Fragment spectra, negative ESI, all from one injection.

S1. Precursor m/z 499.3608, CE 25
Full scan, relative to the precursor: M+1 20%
125.0956, 9367 (C8H13O-)
187.0963, 5079 (C9H15O4-)
217.2737, 1291
228.2044, 3915
243.1217, 3216 (C12H19O5-)
255.2308, 10000 (C16H31O2-)
261.1321, 3342 (C12H21O6-)
278.9137, 1428
ID: Composition C28H51O7-; not identified further. Class: Glycerolipids. (p = 1.00). Eluted at 1.3 min.

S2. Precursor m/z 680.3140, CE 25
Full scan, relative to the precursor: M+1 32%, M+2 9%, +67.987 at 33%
112.9838, 10000 (C2H2NaO4-)
226.9883, 328
ID: Composition C32H52NNaO11P-; not identified further. This ion alone may not settle the call. (p = 0.97). Eluted at 1.5 min.

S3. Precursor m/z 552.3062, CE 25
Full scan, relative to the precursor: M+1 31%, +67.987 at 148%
168.0411, 266
224.0674, 544 (C7H15NO5P-)
229.1943, 762 (C17H25-)
242.0780, 1071 (C7H17NO6P-)
283.2411, 4644 (C21H31-)
327.2306, 10000 (C22H31O2-)
552.3060, 1837 (precursor)
ID: Composition C29H47NO7P-; not identified further. Class: Glycerophospholipids. (p = 0.97). Eluted at 1.5 min.

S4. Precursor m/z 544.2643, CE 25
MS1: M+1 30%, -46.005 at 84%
78.9574, 433
152.9939, 10000 (C3H6O5P-)
171.0045, 601 (C3H8O6P-)
227.2030, 209
457.2322, 2915 (C23H38O7P- (C3H5NO2 lost))
457.3005, 203
544.2651, 738 (precursor)
ID: Composition C26H43NO9P-; not identified further. (p = 0.99). Eluted at 1.5 min.

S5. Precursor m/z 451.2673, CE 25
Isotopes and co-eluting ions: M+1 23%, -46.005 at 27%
89.0225, 460
112.9841, 1965
124.8570, 246
128.9576, 566
189.1325, 324
249.8727, 253
383.1142, 1287
405.2018, 314
405.2623, 10000 (C24H37O5- (CH2O2 lost))
423.2734, 1844
ID: Composition C25H39O7-; not identified further. (p = 0.93). Eluted at 1.2 min.

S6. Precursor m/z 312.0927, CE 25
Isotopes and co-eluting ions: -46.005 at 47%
132.0107, 220
134.0454, 10000
244.0633, 264
266.0879, 1004 (C10H12N5O4- (CH2O2 lost))
ID: Composition C11H14N5O6-; not identified further. (p = 1.00). Eluted at 1.0 min.

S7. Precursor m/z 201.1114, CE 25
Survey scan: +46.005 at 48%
87.0068, 206
97.0277, 277
112.9390, 202
129.0554, 210 (C6H9O3- (C4H8O lost))
139.0751, 499 (C8H11O2- (C2H6O2 lost))
139.1109, 3274 (C9H15O- (CH2O3 lost))
155.1425, 280
157.0852, 737 (C8H13O3- (C2H4O lost))
157.1222, 220 (C9H17O2- (CO2 lost))
163.8377, 2094
164.8331, 503
165.8346, 1835
183.0639, 281
183.1009, 1631 (C10H15O3- (H2O lost))
201.1113, 10000 (precursor)
ID: Composition C10H17O4-; not identified further. (p = 0.92). Eluted at 0.9 min.

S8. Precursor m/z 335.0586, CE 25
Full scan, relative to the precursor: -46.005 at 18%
89.0225, 227
135.0293, 1084
267.0716, 10000 (C10H11N4O5- (CHNaO2 lost))
ID: Composition C11H12N4NaO7-; not identified further. This ion alone may not settle the call. (p = 0.97). Eluted at 1.0 min.

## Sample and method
Mass spectrometer: Thermo Q Exactive Plus Orbitrap
Method: negative mode, reversed phase C18
Run type: pooled QC
Sample: material: Liver; chromatography: Reversed phase; ACQUITY UPLC CSH C18 (100 x 2.1mm,1.7um)
Study: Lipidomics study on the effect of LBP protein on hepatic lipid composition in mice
